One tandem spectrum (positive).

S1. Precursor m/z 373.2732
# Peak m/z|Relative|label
373.2744|91|C24H37O3+ precursor
356.2671|92|
355.2623|250|
337.2538|96|C24H33O+ loss of 2 H2O
319.2422|78|C24H31+ loss of 3 H2O
310.2612|193|
309.2574|585|C23H33+ loss of CH2O2 + H2O
227.1796|81|C17H23+ loss of C7H14O3
215.1798|105|C16H23+ loss of C8H14O3
213.1642|89|C16H21+ loss of C8H16O3
201.1644|114|C15H21+ loss of C9H16O3
199.1488|114|C15H19+ loss of C9H18O3
161.1327|88|C12H17+
159.1167|140|C12H15+
149.1326|215|C11H17+
147.1170|146|C11H15+
145.1013|538|C11H13+
135.1172|76|C10H15+
133.1015|82|C10H13+
120.0528|105|
119.0860|79|C9H11+
119.0493|1000|
109.1015|105|C8H13+
107.0856|130|C8H11+
105.0701|103|C8H9+
95.0855|143|C7H11+
90.9766|294|
81.0701|126|C6H9+
Call: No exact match. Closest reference: 12-Ketolithocholic acid, CC(CCC(=O)O)C1CCC2C3CCC4CC(O)CCC4(C)C3CC(=O)C12C ([M+H]+ 391.2843), shifted by -18.0106 (-H2O). That gives C24H37O3+. The formula is firmer than the structure. Retention time: 280 s.

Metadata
Organism: Homo sapiens
MS platform: Q Exactive
Method: positive mode, Q Exactive
Material: stool
Clinical group: schizophrenia
Study: Schizophrenia and aging study
MassIVE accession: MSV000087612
